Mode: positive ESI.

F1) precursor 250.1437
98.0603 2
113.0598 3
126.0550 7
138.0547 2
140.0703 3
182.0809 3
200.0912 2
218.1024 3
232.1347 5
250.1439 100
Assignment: The ion is C14H20NO3+. (p = 0.99). RT 1.5 min.
Peak assignments: 250.1439 = C14H20NO3+ precursor; 182.0809 = C9H12NO3+ (loss of C5H8); 140.0703 = C7H10NO2+; 138.0547 = C7H8NO2+; 126.0550 = C6H8NO2+; 113.0598 = C6H9O2+; 98.0603 = C5H8NO+

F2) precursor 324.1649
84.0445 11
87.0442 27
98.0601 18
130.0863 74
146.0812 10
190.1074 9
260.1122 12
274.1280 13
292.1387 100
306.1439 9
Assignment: Ion C13H26NO8+, likely [M+H]+ of C13H25NO8; structure open. Likely class: Organooxygen compounds. (p = 0.97). RT 1.3 min.
Peak assignments: 292.1387 = C12H22NO7+ (loss of CH4O); 274.1280 = C12H20NO6+ (loss of CH6O2); 260.1122 = C11H18NO6+ (loss of C2H8O2); 190.1074 = C8H16NO4+; 146.0812 = C6H12NO3+; 130.0863 = C6H12NO2+; 98.0601 = C5H8NO+; 87.0442 = C4H7O2+; 84.0445 = C4H6NO+

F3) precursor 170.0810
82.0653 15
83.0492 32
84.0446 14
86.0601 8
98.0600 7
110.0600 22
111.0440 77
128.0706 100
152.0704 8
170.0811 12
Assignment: The ion is C8H12NO3+. May be an in-source fragment. (p = 1.00). RT 1.4 min.
Peak assignments: 170.0811 = C8H12NO3+ precursor; 152.0704 = C8H10NO2+ (loss of H2O); 128.0706 = C6H10NO2+ (loss of C2H2O); 111.0440 = C6H7O2+ (loss of C2H5NO); 110.0600 = C6H8NO+ (loss of C2H4O2); 98.0600 = C5H8NO+ (loss of C3H4O2); 86.0601 = C4H8NO+ (loss of C4H4O2); 84.0446 = C4H6NO+ (loss of C4H6O2); 83.0492 = C5H7O+ (loss of C3H5NO2); 82.0653 = C5H8N+ (loss of C3H4O3)

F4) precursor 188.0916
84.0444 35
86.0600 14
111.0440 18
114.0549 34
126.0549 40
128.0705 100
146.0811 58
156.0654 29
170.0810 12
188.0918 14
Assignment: The ion is C8H14NO4+. Likely class: Organooxygen compounds. (p = 1.00). RT 1.5 min.
Peak assignments: 188.0918 = C8H14NO4+ precursor; 170.0810 = C8H12NO3+ (loss of H2O); 156.0654 = C7H10NO3+ (loss of CH4O); 146.0811 = C6H12NO3+ (loss of C2H2O); 128.0705 = C6H10NO2+ (loss of C2H4O2); 126.0549 = C6H8NO2+ (loss of C2H6O2); 114.0549 = C5H8NO2+ (loss of C3H6O2); 111.0440 = C6H7O2+ (loss of C2H7NO2); 86.0600 = C4H8NO+; 84.0444 = C4H6NO+

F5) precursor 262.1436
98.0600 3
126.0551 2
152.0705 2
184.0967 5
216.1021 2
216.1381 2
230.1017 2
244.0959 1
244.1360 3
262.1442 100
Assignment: The ion is C15H20NO3+. (p = 0.99). RT 1.3 min.
Peak assignments: 262.1442 = C15H20NO3+ precursor; 216.1381 = C14H18NO+ (loss of CH2O2); 216.1021 = C13H14NO2+ (loss of C2H6O); 184.0967 = C9H14NO3+ (loss of C6H6); 152.0705 = C8H10NO2+; 126.0551 = C6H8NO2+; 98.0600 = C5H8NO+
Structure candidates for C15H19NO3 [M+H]+, most likely first: O=C1C=C2C(CCN3C(=O)CC4CCCCC243)CO1: 12%; not listed: 88%

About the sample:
Source given for the study: environmental samples
Acquired on: Q Exactive
This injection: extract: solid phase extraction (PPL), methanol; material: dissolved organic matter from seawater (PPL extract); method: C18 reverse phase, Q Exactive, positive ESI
Title: Lab ETNP 2017 and 2018
